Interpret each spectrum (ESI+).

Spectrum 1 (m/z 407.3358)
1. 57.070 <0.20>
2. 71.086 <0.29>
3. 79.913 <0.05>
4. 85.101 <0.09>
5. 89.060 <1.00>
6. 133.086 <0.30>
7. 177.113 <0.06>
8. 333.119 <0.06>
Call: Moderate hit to Laureth-5, CCCCCCCCCCCCOCCOCCOCCOCCOCCO; C22H46O6 as [M+H]+. The formula is firmer than the structure. Chain isomers are possible. Compound class: Organic oxygen compounds / Organooxygen compounds. Eluted at 7.1 min.
Peak assignments: 57.070: C4H9+ | 71.086: C5H11+ | 85.101: C6H13+

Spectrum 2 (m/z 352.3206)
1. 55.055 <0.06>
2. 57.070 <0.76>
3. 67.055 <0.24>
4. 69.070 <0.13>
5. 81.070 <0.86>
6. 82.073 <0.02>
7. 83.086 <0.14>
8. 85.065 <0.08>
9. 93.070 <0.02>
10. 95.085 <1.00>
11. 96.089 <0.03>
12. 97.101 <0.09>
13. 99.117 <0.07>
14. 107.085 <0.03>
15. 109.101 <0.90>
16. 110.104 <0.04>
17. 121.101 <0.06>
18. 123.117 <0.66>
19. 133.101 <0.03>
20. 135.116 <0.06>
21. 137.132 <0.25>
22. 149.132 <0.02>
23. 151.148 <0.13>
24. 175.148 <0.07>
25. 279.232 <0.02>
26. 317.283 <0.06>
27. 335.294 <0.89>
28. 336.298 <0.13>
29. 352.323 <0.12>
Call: Composition C22H42NO2+; not identified further. Likely class: Fatty Acyls. Eluted at 7.3 min.
Peak assignments: 55.055: C4H7+ | 57.070: C4H9+ | 67.055: C5H7+ | 69.070: C5H9+ | 81.070: C6H9+ | 83.086: C6H11+ | 85.065: C5H9O+ | 95.085: C7H11+ | 97.101: C7H13+ | 99.117: C7H15+ | 109.101: C8H13+ | 121.101: C9H13+ | 123.117: C9H15+ | 135.116: C10H15+ | 137.132: C10H17+ | 151.148: C11H19+ | 175.148: C13H19+ | 317.283: C22H37O+ loss of H2O + NH3 | 335.294: C22H39O2+ loss of NH3 | 352.323: C22H42NO2+ precursor

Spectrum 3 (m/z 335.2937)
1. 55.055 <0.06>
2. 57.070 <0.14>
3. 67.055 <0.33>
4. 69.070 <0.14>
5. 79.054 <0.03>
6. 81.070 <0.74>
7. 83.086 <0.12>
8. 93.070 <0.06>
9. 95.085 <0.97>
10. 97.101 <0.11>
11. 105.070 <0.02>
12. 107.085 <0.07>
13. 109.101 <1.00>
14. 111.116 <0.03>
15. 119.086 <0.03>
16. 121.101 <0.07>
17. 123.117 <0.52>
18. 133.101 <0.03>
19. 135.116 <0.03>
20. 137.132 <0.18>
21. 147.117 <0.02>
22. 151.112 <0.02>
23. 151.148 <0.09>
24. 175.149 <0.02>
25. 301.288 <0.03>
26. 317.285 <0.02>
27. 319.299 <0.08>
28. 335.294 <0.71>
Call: Composition C22H39O2+; not identified further. Likely class: Fatty Acyls. May be an in-source fragment of scan 2. Eluted at 7.3 min.
Peak assignments: 55.055: C4H7+ | 57.070: C4H9+ | 67.055: C5H7+ | 69.070: C5H9+ | 81.070: C6H9+ | 83.086: C6H11+ | 93.070: C7H9+ | 95.085: C7H11+ | 97.101: C7H13+ | 107.085: C8H11+ | 109.101: C8H13+ | 121.101: C9H13+ | 123.117: C9H15+ | 137.132: C10H17+ | 151.148: C11H19+ | 335.294: C22H39O2+ precursor

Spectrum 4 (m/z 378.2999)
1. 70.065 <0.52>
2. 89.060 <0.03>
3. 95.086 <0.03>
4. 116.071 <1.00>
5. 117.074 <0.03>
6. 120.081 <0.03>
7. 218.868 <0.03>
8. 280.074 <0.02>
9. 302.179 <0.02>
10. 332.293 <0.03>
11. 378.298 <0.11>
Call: Composition C23H40NO3+; not identified further. Likely class: Carboxylic acids and derivatives. Eluted at 7.5 min.
Peak assignments: 70.065: C4H8N+ | 116.071: C5H10NO2+ | 378.298: C23H40NO3+ precursor

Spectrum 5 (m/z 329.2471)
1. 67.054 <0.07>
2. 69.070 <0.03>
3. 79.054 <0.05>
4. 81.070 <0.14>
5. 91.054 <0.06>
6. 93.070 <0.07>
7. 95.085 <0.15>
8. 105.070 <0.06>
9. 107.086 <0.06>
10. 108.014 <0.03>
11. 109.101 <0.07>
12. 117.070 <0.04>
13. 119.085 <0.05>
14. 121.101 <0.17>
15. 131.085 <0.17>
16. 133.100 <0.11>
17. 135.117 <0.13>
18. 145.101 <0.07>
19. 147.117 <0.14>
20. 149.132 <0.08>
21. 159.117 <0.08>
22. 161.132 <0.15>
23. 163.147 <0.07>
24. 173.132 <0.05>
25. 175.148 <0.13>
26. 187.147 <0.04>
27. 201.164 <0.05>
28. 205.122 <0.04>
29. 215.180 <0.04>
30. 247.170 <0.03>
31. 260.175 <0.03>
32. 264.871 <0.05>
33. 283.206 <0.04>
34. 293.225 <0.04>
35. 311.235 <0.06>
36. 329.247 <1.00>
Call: Composition C22H33O2+; not identified further. Likely class: Fatty Acyls. Eluted at 7.8 min.
Peak assignments: 67.054: C5H7+ | 69.070: C5H9+ | 79.054: C6H7+ | 81.070: C6H9+ | 91.054: C7H7+ | 93.070: C7H9+ | 95.085: C7H11+ | 105.070: C8H9+ | 107.086: C8H11+ | 109.101: C8H13+ | 117.070: C9H9+ | 119.085: C9H11+ | 121.101: C9H13+ | 131.085: C10H11+ | 133.100: C10H13+ | 135.117: C10H15+ | 145.101: C11H13+ | 147.117: C11H15+ | 149.132: C11H17+ | 159.117: C12H15+ | 161.132: C12H17+ | 163.147: C12H19+ | 173.132: C13H17+ | 175.148: C13H19+ | 201.164: C15H21+ | 205.122: C13H17O2+ | 215.180: C16H23+ | 247.170: C16H23O2+ loss of C6H10 | 283.206: C20H27O+ loss of C2H6O | 329.247: C22H33O2+ precursor

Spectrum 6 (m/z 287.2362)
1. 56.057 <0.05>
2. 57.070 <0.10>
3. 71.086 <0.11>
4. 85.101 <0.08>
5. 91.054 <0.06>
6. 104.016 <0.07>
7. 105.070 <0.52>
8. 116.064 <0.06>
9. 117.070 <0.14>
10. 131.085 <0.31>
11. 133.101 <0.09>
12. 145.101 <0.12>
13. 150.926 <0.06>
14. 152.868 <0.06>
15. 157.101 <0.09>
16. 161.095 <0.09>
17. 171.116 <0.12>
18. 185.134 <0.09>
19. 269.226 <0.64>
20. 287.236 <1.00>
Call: Composition C20H31O+; not identified further. Likely class: Fatty Acyls. Eluted at 7.9 min.
Peak assignments: 57.070: C4H9+ | 71.086: C5H11+ | 85.101: C6H13+ | 91.054: C7H7+ | 105.070: C8H9+ | 117.070: C9H9+ | 131.085: C10H11+ | 133.101: C10H13+ | 145.101: C11H13+ | 157.101: C12H13+ | 161.095: C11H13O+ | 171.116: C13H15+ | 269.226: C20H29+ loss of H2O | 287.236: C20H31O+ precursor

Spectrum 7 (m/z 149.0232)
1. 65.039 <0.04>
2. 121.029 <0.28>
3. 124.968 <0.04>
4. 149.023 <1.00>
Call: Composition C8H5O3+; not identified further. Eluted at 9.1 min.
Peak assignments: 65.039: C5H5+ loss of C3O3 | 121.029: C7H5O2+ loss of CO | 149.023: C8H5O3+ precursor

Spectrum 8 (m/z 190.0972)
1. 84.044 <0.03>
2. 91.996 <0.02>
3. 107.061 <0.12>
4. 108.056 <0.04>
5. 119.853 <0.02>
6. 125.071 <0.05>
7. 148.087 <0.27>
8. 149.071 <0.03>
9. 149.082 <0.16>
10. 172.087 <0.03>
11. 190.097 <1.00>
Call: Likely formula C10H11N3O ([M+H]+, ion C10H12N3O+). Eluted at 11.7 min.
Peak assignments: 84.044: C4H6NO+ | 107.061: C6H7N2+ loss of C4H5NO | 108.056: C5H6N3+ loss of C5H6O | 125.071: C6H9N2O+ loss of C4H3N | 148.087: C8H10N3+ loss of C2H2O | 149.071: C8H9N2O+ loss of C2H3N | 172.087: C10H10N3+ loss of H2O | 190.097: C10H12N3O+ precursor

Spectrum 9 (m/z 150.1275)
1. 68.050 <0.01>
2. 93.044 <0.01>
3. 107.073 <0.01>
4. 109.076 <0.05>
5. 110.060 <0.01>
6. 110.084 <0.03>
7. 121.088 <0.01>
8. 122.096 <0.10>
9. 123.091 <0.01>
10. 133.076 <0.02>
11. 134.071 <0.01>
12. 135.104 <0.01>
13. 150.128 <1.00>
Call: Composition C10H16N+; not identified further. Eluted at 11.8 min.
Peak assignments: 68.050: C4H6N+ loss of C6H10 | 107.073: C7H9N+• | 122.096: C8H12N+ loss of C2H4 | 150.128: C10H16N+ precursor

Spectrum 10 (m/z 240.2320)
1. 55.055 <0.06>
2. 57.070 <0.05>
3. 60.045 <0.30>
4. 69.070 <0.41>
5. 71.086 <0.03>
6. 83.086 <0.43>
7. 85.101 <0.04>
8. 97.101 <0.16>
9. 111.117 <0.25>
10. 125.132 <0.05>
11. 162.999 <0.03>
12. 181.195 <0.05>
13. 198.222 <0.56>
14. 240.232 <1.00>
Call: Level 3: related to the [M+H-H2O]+ ion of N-(10-hydroxy-10-methylundecyl)acetamide, CC(=O)NCCCCCCCCCC(C)(C)O, with +CH2 (+14.0157 Da). Ion formula C15H30NO+. Probably one more CH2 (methylated form or homolog); the site is not known. The scaffold is a hypothesis. Eluted at 11.8 min.
Peak assignments: 55.055: C4H7+ | 57.070: C4H9+ | 60.045: C2H6NO+ | 69.070: C5H9+ | 71.086: C5H11+ | 83.086: C6H11+ | 85.101: C6H13+ | 97.101: C7H13+ | 111.117: C8H15+ | 125.132: C9H17+ | 198.222: C13H28N+ loss of C2H2O | 240.232: C15H30NO+ precursor

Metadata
Organism: Rattus norvegicus
MS platform: Q Exactive
Preparation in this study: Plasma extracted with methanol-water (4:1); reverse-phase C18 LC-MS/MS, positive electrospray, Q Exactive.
Extract: methanol-water (4:1)
Latitude and longitude as deposited: 40.10 N, 102.50 W
Light cycle: circadian disruption
Treatment: control diet
Method: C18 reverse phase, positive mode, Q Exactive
Time: day 60
Strain: Sprague-Dawley
Material: blood plasma
Study: ONR Primary - Rat - plasma
